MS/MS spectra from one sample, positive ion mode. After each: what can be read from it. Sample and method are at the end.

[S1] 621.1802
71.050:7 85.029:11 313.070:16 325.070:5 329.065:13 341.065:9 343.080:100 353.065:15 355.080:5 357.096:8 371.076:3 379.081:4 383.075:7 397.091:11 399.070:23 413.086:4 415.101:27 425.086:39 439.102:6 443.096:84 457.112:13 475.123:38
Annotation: C29H33O15+; most likely C29H32O15 as [M+H]+. No structure assigned. Class: Flavonoids. Elutes at 5.6 min.
Annotated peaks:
- 71.050 C4H7O+
- 85.029 C4H5O2+
- 325.070 C18H13O6+
- 329.065 C17H13O7+
- 341.065 C18H13O7+
- 343.080 C18H15O7+
- 353.065 C19H13O7+
- 355.080 C19H15O7+
- 357.096 C19H17O7+
- 383.075 C20H15O8+
- 397.091 C21H17O8+
- 399.070 C20H15O9+
- 413.086 C21H17O9+
- 415.101 C21H19O9+
- 425.086 C22H17O9+ loss of C7H16O6
- 439.102 C23H19O9+ loss of C6H14O6
- 443.096 C22H19O10+ loss of C7H14O5
- 457.112 C23H21O10+ loss of C6H12O5
- 475.123 C23H23O11+ loss of C6H10O4

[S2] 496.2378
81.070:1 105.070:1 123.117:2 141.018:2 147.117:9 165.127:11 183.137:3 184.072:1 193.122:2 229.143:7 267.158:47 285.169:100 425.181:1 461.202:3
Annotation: C21H38NO12+; most likely C21H34O12 as [M+NH4]+. No structure assigned. Elutes at 5.4 min.
Annotated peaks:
- 147.117 C11H15+
- 165.127 C11H17O+
- 229.143 C12H21O4+
- 267.158 C15H23O4+
- 285.169 C15H25O5+

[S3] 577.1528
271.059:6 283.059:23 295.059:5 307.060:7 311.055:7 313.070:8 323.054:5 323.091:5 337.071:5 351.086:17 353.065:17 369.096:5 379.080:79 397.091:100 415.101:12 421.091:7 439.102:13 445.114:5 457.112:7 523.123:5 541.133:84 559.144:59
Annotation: The ion is C27H29O14+. Class: Flavonoids. Elutes at 4.2 min.
Annotated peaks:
- 283.059 C16H11O5+
- 295.059 C17H11O5+
- 307.060 C18H11O5+
- 311.055 C17H11O6+
- 323.054 C18H11O6+
- 323.091 C19H15O5+
- 337.071 C19H13O6+
- 351.086 C20H15O6+
- 353.065 C19H13O7+
- 369.096 C20H17O7+
- 379.080 C21H15O7+ loss of C6H14O7
- 397.091 C21H17O8+ loss of C6H12O6
- 415.101 C21H19O9+ loss of C6H10O5
- 439.102 C23H19O9+ loss of C4H10O5
- 445.114 C22H21O10+ loss of C5H8O4
- 457.112 C23H21O10+ loss of C4H8O4
- 523.123 C27H23O11+ loss of 3 H2O
- 541.133 C27H25O12+ loss of 2 H2O
- 559.144 C27H27O13+ loss of H2O

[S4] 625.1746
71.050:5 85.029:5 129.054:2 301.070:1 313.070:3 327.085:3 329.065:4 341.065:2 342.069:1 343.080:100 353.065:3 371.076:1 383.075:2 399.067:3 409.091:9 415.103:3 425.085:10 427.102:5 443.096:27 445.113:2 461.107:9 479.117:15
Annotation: The ion is C28H33O16+. Class: Flavonoids. Elutes at 5.0 min.
Annotated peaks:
- 71.050 C4H7O+
- 85.029 C4H5O2+
- 329.065 C17H13O7+
- 343.080 C18H15O7+
- 427.102 C22H19O9+ loss of C6H14O7
- 443.096 C22H19O10+ loss of C6H14O6
- 461.107 C22H21O11+ loss of C6H12O5
- 479.117 C22H23O12+ loss of C6H10O4

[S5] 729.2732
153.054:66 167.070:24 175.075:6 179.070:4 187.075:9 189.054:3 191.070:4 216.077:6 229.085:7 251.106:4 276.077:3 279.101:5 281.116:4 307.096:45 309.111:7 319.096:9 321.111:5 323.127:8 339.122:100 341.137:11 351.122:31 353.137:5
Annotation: The ion is C37H45O15+. Elutes at 4.7 min.
Annotated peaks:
- 153.054 C8H9O3+
- 167.070 C9H11O3+
- 175.075 C11H11O2+
- 179.070 C10H11O3+
- 187.075 C12H11O2+
- 229.085 C14H13O3+
- 279.101 C18H15O3+
- 307.096 C19H15O4+
- 309.111 C19H17O4+
- 319.096 C20H15O4+
- 321.111 C20H17O4+
- 323.127 C20H19O4+
- 339.122 C20H19O5+
- 341.137 C20H21O5+
- 351.122 C21H19O5+

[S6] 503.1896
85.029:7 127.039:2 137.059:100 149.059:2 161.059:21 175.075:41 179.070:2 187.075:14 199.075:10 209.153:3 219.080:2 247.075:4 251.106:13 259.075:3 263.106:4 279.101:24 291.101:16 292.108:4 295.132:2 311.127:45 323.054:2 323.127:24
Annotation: The ion is C26H31O10+. Elutes at 4.4 min.
Annotated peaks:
- 85.029 C4H5O2+
- 137.059 C8H9O2+
- 161.059 C10H9O2+
- 175.075 C11H11O2+
- 187.075 C12H11O2+
- 199.075 C13H11O2+
- 247.075 C17H11O2+
- 251.106 C17H15O2+
- 263.106 C18H15O2+
- 279.101 C18H15O3+
- 291.101 C19H15O3+
- 311.127 C19H19O4+ loss of C7H12O6
- 323.127 C20H19O4+ loss of C6H12O6

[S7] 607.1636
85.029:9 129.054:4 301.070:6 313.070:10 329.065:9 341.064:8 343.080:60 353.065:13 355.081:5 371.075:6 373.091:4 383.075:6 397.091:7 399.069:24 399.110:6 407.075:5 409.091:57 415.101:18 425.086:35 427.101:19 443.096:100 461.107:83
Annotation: C28H31O15+; most likely C28H30O15 as [M+H]+. No structure assigned. Class: Flavonoids. Elutes at 5.2 min.
Annotated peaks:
- 85.029 C4H5O2+
- 301.070 C16H13O6+
- 329.065 C17H13O7+
- 341.064 C18H13O7+
- 343.080 C18H15O7+
- 353.065 C19H13O7+
- 355.081 C19H15O7+
- 371.075 C19H15O8+
- 373.091 C19H17O8+
- 383.075 C20H15O8+
- 397.091 C21H17O8+
- 399.069 C20H15O9+
- 399.110 C21H19O8+
- 409.091 C22H17O8+ loss of C6H14O7
- 415.101 C21H19O9+ loss of C7H12O6
- 425.086 C22H17O9+ loss of C6H14O6
- 427.101 C22H19O9+ loss of C6H12O6
- 443.096 C22H19O10+ loss of C6H12O5
- 461.107 C22H21O11+ loss of C6H10O4

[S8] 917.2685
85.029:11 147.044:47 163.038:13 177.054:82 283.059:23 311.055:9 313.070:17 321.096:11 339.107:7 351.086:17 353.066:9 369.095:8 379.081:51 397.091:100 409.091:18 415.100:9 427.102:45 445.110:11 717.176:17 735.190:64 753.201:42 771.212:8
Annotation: The ion is C43H49O22+. Class: Flavonoids. Elutes at 4.9 min.
Annotated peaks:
- 85.029 C4H5O2+
- 147.044 C9H7O2+
- 163.038 C9H7O3+
- 177.054 C10H9O3+
- 283.059 C16H11O5+
- 311.055 C17H11O6+
- 321.096 C16H17O7+
- 339.107 C16H19O8+
- 351.086 C20H15O6+
- 353.066 C19H13O7+
- 379.081 C21H15O7+
- 397.091 C21H17O8+
- 409.091 C22H17O8+
- 427.102 C22H19O9+
- 735.190 C37H35O16+ loss of C6H14O6
- 753.201 C37H37O17+ loss of C6H12O5
- 771.212 C37H39O18+ loss of C6H10O4

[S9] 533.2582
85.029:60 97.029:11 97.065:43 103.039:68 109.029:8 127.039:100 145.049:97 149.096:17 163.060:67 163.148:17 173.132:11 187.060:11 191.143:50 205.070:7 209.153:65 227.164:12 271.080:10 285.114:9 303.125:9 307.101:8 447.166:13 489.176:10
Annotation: C25H41O12+; most likely C25H40O12 as [M+H]+. No structure assigned. Class: Saccharolipids. Elutes at 4.5 min.
Annotated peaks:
- 85.029 C4H5O2+
- 97.029 C5H5O2+
- 97.065 C6H9O+
- 103.039 C4H7O3+
- 109.029 C6H5O2+
- 127.039 C6H7O3+
- 145.049 C6H9O4+
- 149.096 C10H13O+
- 163.060 C6H11O5+
- 163.148 C12H19+
- 173.132 C13H17+
- 187.060 C8H11O5+
- 191.143 C13H19O+
- 205.070 C8H13O6+
- 209.153 C13H21O2+
- 227.164 C13H23O3+
- 271.080 C12H15O7+
- 307.101 C12H19O9+

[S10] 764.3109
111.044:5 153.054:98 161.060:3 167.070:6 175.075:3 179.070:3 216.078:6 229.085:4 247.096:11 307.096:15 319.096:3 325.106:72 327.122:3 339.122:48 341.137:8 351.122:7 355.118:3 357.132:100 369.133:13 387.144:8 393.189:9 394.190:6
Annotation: C37H50NO16+; most likely C37H46O16 as [M+NH4]+. No structure assigned. Class: 2-arylbenzofuran flavonoids. Elutes at 4.7 min.
Structure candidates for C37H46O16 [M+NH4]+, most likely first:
- COc1cc(C(O)C(CO)Oc2c(OC)cc(C3Oc4c(OC)cc(C=CCO)cc4C3COC3OC(CO)C(O)C(O)C3O)cc2OC)ccc1O 0.13
- COc1cc(C(O)C(CO)Oc2c(OC)cc(C3Oc4c(OC)cc(C=CCO)cc4C3CO)cc2OC)ccc1OC1OC(CO)C(O)C(O)C1O (in silico) 0.03
- other 0.84
Annotated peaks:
- 111.044 C6H7O2+
- 153.054 C8H9O3+
- 167.070 C9H11O3+
- 247.096 C14H15O4+
- 307.096 C19H15O4+
- 325.106 C19H17O5+
- 339.122 C20H19O5+
- 341.137 C20H21O5+
- 351.122 C21H19O5+
- 357.132 C20H21O6+
- 369.133 C21H21O6+
- 387.144 C21H23O7+

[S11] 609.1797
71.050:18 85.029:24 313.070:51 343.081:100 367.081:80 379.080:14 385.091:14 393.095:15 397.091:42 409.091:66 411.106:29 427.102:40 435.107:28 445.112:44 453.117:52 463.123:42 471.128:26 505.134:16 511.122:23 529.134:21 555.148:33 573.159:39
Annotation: C28H33O15+; most likely C28H32O15 as [M+H]+. No structure assigned. Class: Flavonoids. Elutes at 4.3 min.
Annotated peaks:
- 71.050 C4H7O+
- 85.029 C4H5O2+
- 343.081 C18H15O7+
- 367.081 C20H15O7+
- 385.091 C20H17O8+
- 397.091 C21H17O8+
- 411.106 C22H19O8+ loss of C6H14O7
- 427.102 C22H19O9+ loss of C6H14O6
- 445.112 C22H21O10+ loss of C6H12O5
- 463.123 C22H23O11+ loss of C6H10O4
- 471.128 C24H23O10+ loss of C4H10O5
- 505.134 C24H25O12+ loss of C4H8O3
- 511.122 C26H23O11+ loss of C2H10O4
- 529.134 C26H25O12+ loss of C2H8O3
- 555.148 C28H27O12+ loss of 3 H2O
- 573.159 C28H29O13+ loss of 2 H2O

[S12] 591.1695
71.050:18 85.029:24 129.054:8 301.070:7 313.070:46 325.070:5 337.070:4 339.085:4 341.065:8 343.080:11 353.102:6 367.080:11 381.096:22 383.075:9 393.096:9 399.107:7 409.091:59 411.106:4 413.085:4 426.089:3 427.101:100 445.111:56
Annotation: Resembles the [M+H]+ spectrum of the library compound (CC1OC(c2c(O)cc3oc(-c4ccc(O)cc4)cc(=O)c3c2O)C(OC2OC(C)C(O)C(O)C2O)C(O)C1=O, m/z 561.1603); the precursor differs by +CH2O. Formula C28H30O14, [M+H]+. The scaffold is a hypothesis. Elutes at 5.6 min.
Annotated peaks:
- 71.050 C4H7O+
- 85.029 C4H5O2+
- 129.054 C6H9O3+
- 301.070 C16H13O6+
- 325.070 C18H13O6+
- 337.070 C19H13O6+
- 339.085 C19H15O6+
- 341.065 C18H13O7+
- 343.080 C18H15O7+
- 353.102 C20H17O6+
- 381.096 C21H17O7+
- 383.075 C20H15O8+
- 399.107 C21H19O8+ loss of C7H12O6
- 409.091 C22H17O8+ loss of C6H14O6
- 427.101 C22H19O9+ loss of C6H12O5
- 445.111 C22H21O10+ loss of C6H10O4

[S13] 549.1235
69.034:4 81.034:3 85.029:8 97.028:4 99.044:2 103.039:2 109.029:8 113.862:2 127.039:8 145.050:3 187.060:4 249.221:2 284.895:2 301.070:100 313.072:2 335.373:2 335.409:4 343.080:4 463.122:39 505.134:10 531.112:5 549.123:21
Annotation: The ion is C25H25O14+. Elutes at 6.2 min.
Annotated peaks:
- 85.029 C4H5O2+
- 109.029 C6H5O2+
- 127.039 C6H7O3+
- 301.070 C16H13O6+
- 343.080 C18H15O7+
- 463.122 C22H23O11+ loss of C3H2O3
- 505.134 C24H25O12+ loss of CO2
- 531.112 C25H23O13+ loss of H2O
- 549.123 C25H25O14+ (precursor)

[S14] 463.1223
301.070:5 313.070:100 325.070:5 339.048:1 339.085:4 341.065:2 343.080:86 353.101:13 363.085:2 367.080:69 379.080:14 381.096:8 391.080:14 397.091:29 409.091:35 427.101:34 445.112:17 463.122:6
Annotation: The ion is C22H23O11+. Class: Flavonoids. May be an in-source fragment. Elutes at 4.5 min.
Annotated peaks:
- 301.070 C16H13O6+ loss of C6H10O5
- 325.070 C18H13O6+ loss of C4H10O5
- 339.085 C19H15O6+ loss of C3H8O5
- 343.080 C18H15O7+ loss of C4H8O4
- 353.101 C20H17O6+ loss of C2H6O5
- 367.080 C20H15O7+ loss of C2H8O4
- 379.080 C21H15O7+ loss of CH8O4
- 381.096 C21H17O7+ loss of CH6O4
- 391.080 C22H15O7+ loss of H8O4
- 397.091 C21H17O8+ loss of CH6O3
- 409.091 C22H17O8+ loss of 3 H2O
- 427.101 C22H19O9+ loss of 2 H2O
- 445.112 C22H21O10+ loss of H2O
- 463.122 C22H23O11+ (precursor)

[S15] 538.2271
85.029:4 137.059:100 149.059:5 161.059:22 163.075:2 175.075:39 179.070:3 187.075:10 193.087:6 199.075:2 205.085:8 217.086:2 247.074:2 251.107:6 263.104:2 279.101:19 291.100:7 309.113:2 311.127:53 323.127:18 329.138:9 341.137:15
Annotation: Putatively Dehydrodiconiferyl alcohol 4-O-beta-D-glucopyranoside (C26H32O11, [M+NH4]+): C1(CO)c2cc(C=CCO)cc(OC)c2OC1c1ccc(OC2OC(CO)C(O)C(O)C2O)c(OC)c1 No standard was run, so an isomer is possible. Belongs to 2-arylbenzofuran flavonoids. Elutes at 4.4 min.
Annotated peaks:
- 85.029 C4H5O2+
- 137.059 C8H9O2+
- 149.059 C9H9O2+
- 161.059 C10H9O2+
- 175.075 C11H11O2+
- 187.075 C12H11O2+
- 193.087 C11H13O3+
- 199.075 C13H11O2+
- 205.085 C12H13O3+
- 217.086 C13H13O3+
- 247.074 C17H11O2+
- 251.107 C17H15O2+
- 279.101 C18H15O3+
- 311.127 C19H19O4+
- 329.138 C19H21O5+
- 341.137 C20H21O5+ loss of C6H15NO6

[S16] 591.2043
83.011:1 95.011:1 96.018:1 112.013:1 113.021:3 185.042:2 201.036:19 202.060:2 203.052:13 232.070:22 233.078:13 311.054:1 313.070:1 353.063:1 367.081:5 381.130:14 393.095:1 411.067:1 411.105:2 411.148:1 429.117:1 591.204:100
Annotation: C27H36NaO13+; most likely C27H36O13 as [M+Na]+. No structure assigned. Elutes at 4.5 min.
Structure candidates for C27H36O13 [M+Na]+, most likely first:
- Guaiacylglycerol beta-sinapyl ether 7-O-glucoside, COc1cc(C(OC2OC(CO)C(O)C(O)C2O)C(CO)Oc2c(OC)cc(C=CCO)cc2OC)ccc1O 0.46
- COc1cc(C=CCO)ccc1OC(CO)C(OC1OC(CO)C(O)C(O)C1O)c1cc(OC)c(O)c(OC)c1 0.13
- Citrusin B, COc1cc(C(O)C(CO)Oc2c(OC)cc(C=CCO)cc2OC)ccc1OC1OC(CO)C(O)C(O)C1O 0.06
- other 0.35
Annotated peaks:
- 95.011 C3H4NaO2+
- 113.021 C3H6NaO3+
- 185.042 C6H10NaO5+
- 201.036 C6H10NaO6+
- 203.052 C6H12NaO6+
- 232.070 C11H13NaO4+•
- 233.078 C11H14NaO4+
- 367.081 C18H16NaO7+
- 381.130 C20H22NaO6+
- 411.105 C20H20NaO8+ loss of C7H16O5
- 411.148 C14H28NaO12+ loss of C13H8O
- 591.204 C27H36NaO13+ (precursor)

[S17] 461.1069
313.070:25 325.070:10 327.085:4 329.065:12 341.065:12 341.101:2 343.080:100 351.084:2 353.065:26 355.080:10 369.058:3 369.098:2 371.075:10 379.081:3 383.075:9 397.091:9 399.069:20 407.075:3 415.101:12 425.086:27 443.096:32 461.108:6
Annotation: C22H21O11+; most likely C22H20O11 as [M+H]+. No structure assigned. Elutes at 5.6 min.
Annotated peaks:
- 325.070 C18H13O6+ loss of C4H8O5
- 327.085 C18H15O6+ loss of C4H6O5
- 329.065 C17H13O7+ loss of C5H8O4
- 341.065 C18H13O7+ loss of C4H8O4
- 343.080 C18H15O7+ loss of C4H6O4
- 353.065 C19H13O7+ loss of C3H8O4
- 355.080 C19H15O7+ loss of C3H6O4
- 371.075 C19H15O8+ loss of C3H6O3
- 383.075 C20H15O8+ loss of C2H6O3
- 397.091 C21H17O8+ loss of CH2O2 + H2O
- 415.101 C21H19O9+ loss of CH2O2
- 425.086 C22H17O9+ loss of 2 H2O
- 443.096 C22H19O10+ loss of H2O
- 461.108 C22H21O11+ (precursor)

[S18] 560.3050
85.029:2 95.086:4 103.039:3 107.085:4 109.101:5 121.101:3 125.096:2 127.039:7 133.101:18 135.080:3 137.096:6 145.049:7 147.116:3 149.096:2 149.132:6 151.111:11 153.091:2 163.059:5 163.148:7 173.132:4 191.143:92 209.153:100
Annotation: C27H46NO11+; most likely C27H42O11 as [M+NH4]+. No structure assigned. Elutes at 5.1 min.
Annotated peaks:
- 107.085 C8H11+
- 109.101 C8H13+
- 127.039 C6H7O3+
- 133.101 C10H13+
- 137.096 C9H13O+
- 145.049 C6H9O4+
- 149.132 C11H17+
- 151.111 C10H15O+
- 163.059 C6H11O5+
- 163.148 C12H19+
- 191.143 C13H19O+
- 209.153 C13H21O2+

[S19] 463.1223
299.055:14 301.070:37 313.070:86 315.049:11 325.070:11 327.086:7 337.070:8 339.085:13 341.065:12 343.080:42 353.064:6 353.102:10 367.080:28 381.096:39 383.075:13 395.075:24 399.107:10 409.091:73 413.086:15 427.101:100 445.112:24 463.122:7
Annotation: The ion is C22H23O11+. Class: Flavonoids. Elutes at 5.0 min.
Annotated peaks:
- 299.055 C16H11O6+ loss of C6H12O5
- 301.070 C16H13O6+ loss of C6H10O5
- 315.049 C16H11O7+ loss of C6H12O4
- 325.070 C18H13O6+ loss of C4H10O5
- 327.086 C18H15O6+ loss of C4H8O5
- 337.070 C19H13O6+ loss of C3H10O5
- 339.085 C19H15O6+ loss of C3H8O5
- 341.065 C18H13O7+ loss of C4H10O4
- 343.080 C18H15O7+ loss of C4H8O4
- 353.102 C20H17O6+ loss of C2H6O5
- 367.080 C20H15O7+ loss of C2H8O4
- 381.096 C21H17O7+ loss of CH6O4
- 383.075 C20H15O8+ loss of C2H8O3
- 395.075 C21H15O8+ loss of CH8O3
- 399.107 C21H19O8+ loss of CH2O2 + H2O
- 409.091 C22H17O8+ loss of 3 H2O
- 413.086 C21H17O9+ loss of CH6O2
- 427.101 C22H19O9+ loss of 2 H2O
- 445.112 C22H21O10+ loss of H2O
- 463.122 C22H23O11+ (precursor)

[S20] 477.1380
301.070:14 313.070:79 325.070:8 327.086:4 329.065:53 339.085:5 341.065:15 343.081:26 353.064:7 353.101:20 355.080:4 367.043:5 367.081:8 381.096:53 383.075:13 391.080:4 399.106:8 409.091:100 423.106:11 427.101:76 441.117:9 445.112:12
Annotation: C23H25O11+; most likely C23H24O11 as [M+H]+. No structure assigned. Class: Flavonoids. Elutes at 5.4 min.
Annotated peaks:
- 301.070 C16H13O6+ loss of C7H12O5
- 325.070 C18H13O6+ loss of C5H12O5
- 329.065 C17H13O7+ loss of C6H12O4
- 339.085 C19H15O6+ loss of C4H10O5
- 341.065 C18H13O7+ loss of C5H12O4
- 343.081 C18H15O7+ loss of C5H10O4
- 353.101 C20H17O6+ loss of C3H8O5
- 367.081 C20H15O7+ loss of C3H10O4
- 381.096 C21H17O7+ loss of C2H8O4
- 383.075 C20H15O8+ loss of C3H10O3
- 391.080 C22H15O7+ loss of CH10O4
- 399.106 C21H19O8+ loss of C2H6O3
- 409.091 C22H17O8+ loss of CH8O3
- 423.106 C23H19O8+ loss of 3 H2O
- 427.101 C22H19O9+ loss of CH6O2
- 441.117 C23H21O9+ loss of 2 H2O
- 445.112 C22H21O10+ loss of CH4O

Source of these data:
Sample origin: Senna alexandrina
Acquired on: Orbitrap Fusion
Material: leaf
Setting: botanical garden, adult live plants
Title: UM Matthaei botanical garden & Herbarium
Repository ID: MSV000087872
